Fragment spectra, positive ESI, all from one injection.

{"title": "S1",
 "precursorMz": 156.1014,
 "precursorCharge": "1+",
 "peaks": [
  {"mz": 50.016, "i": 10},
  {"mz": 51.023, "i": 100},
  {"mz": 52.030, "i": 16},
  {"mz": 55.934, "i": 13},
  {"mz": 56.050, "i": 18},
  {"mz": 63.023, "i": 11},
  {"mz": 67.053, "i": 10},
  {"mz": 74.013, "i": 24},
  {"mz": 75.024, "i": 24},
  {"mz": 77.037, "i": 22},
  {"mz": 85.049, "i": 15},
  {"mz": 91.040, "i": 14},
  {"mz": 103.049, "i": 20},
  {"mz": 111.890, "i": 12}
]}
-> Ion C8H14NO2+, likely [M+H]+ of C8H13NO2; structure open. (p = 0.92). tR 0.9 min.
Ranked candidates for C8H13NO2 [M+H]+: 4-(2-aminoethyl)cyclohexa-3,5-diene-1,2-diol, NCCC1=CC(O)C(O)C=C1: 17%; 5-(2-aminoethyl)cyclohexa-2,4-diene-1,2-diol, NCCC1=CC=C(O)C(O)C1: 3%; other: 80%
Peak assignments: 77.037: C6H5+ (C2H9NO2 lost); 67.053: C5H7+ (C3H7NO2 lost); 63.023: C5H3+ (C3H11NO2 lost); 56.050: C3H6N+; 51.023: C4H3+

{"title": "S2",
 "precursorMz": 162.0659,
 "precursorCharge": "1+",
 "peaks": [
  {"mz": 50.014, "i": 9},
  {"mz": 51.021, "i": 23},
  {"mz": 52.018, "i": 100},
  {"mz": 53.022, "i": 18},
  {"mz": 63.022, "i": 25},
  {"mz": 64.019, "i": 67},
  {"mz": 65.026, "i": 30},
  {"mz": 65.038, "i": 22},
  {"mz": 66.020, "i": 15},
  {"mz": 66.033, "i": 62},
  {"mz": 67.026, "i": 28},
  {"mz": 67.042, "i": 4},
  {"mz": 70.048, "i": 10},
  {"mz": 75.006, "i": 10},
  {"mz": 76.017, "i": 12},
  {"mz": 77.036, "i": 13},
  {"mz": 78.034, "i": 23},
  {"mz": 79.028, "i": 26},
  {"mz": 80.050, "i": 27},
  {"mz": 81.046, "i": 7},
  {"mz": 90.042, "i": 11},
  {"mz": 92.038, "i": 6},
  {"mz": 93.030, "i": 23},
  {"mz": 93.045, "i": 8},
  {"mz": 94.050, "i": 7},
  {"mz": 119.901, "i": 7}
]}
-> Ion C8H8N3O+, likely [M+H]+ of C8H7N3O; structure open. (p = 0.86). tR 0.8 min.
Peak assignments: 93.045: C5H5N2+ (C3H3NO lost); 80.050: C5H6N+ (C3H2N2O lost); 79.028: C4H3N2+ (C4H5NO lost); 78.034: C5H4N+ (C3H4N2O lost); 66.033: C4H4N+ (C4H4N2O lost); 65.038: C5H5+ (C3H3N3O lost); 64.019: C4H2N+ (C4H6N2O lost); 63.022: C5H3+ (C3H5N3O lost); 52.018: C3H2N+; 51.021: C4H3+

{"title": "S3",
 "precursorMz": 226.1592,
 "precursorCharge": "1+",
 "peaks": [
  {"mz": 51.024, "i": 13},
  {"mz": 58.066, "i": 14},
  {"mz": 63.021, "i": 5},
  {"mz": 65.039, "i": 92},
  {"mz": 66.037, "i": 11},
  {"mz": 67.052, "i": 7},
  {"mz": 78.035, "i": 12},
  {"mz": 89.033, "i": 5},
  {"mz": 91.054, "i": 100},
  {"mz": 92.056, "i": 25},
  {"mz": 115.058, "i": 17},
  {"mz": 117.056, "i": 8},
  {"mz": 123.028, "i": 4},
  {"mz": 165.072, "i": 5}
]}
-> Composition C16H20N+; not identified further. Likely class: Benzene and substituted derivatives. (p = 1.00). tR 1.3 min.
Peak assignments: 91.054: C7H7+; 78.035: C5H4N+; 67.052: C5H7+; 65.039: C5H5+; 63.021: C5H3+; 58.066: C3H8N+; 51.024: C4H3+

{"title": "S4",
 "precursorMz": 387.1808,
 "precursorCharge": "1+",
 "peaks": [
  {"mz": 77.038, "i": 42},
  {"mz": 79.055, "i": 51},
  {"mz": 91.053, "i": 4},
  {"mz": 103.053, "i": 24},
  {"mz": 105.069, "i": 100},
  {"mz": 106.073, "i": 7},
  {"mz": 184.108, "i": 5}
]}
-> C22H27O6+ fits the precursor and fragments; [M+H]+ of C22H26O6. Structure not assigned. tR 1.9 min.
Peak assignments: 105.069: C8H9+; 103.053: C8H7+; 91.053: C7H7+; 79.055: C6H7+; 77.038: C6H5+

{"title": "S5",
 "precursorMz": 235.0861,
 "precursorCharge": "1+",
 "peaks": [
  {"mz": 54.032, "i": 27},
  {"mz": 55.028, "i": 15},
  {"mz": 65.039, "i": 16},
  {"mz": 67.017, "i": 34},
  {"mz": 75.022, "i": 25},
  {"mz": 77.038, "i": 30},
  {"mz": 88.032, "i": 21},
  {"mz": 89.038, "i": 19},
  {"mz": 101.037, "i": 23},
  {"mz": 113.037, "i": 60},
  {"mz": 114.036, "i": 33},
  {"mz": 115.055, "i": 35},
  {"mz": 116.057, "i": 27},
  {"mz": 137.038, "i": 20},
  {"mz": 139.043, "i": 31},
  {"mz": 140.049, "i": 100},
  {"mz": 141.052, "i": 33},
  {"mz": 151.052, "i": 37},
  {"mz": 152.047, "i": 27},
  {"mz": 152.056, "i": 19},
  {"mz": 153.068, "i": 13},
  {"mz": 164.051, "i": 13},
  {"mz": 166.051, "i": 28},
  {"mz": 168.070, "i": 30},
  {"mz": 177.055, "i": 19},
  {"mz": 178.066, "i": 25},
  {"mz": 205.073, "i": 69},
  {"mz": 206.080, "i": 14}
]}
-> Ion C15H11N2O+, likely [M+H]+ of C15H10N2O; structure open. (p = 0.90). tR 1.6 min.
Ranked candidates for C15H10N2O [M+H]+: Cc1cc(=O)c2nccc3c4ccccc4n1c23: 16%; other: 84%
Peak assignments: 178.066: C13H8N+ (C2H3NO lost); 153.068: C12H9+ (C3H2N2O lost); 151.052: C12H7+ (C3H4N2O lost); 140.049: C10H6N+ (C5H5NO lost); 115.055: C9H7+; 113.037: C9H5+; 101.037: C8H5+; 89.038: C7H5+; 77.038: C6H5+; 67.017: C4H3O+; 65.039: C5H5+; 55.028: C2H3N2+

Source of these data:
Organism or sample type: Antarctic bacteria
MS platform: Agilent QTOF
Study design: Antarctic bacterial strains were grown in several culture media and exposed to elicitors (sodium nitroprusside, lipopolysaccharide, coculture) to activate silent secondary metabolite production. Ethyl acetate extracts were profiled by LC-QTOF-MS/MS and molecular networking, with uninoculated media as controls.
This injection: medium: M2
Data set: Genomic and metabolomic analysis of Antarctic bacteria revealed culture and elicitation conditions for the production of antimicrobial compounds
Keywords: Metabolome, Antarctic, Bacteria
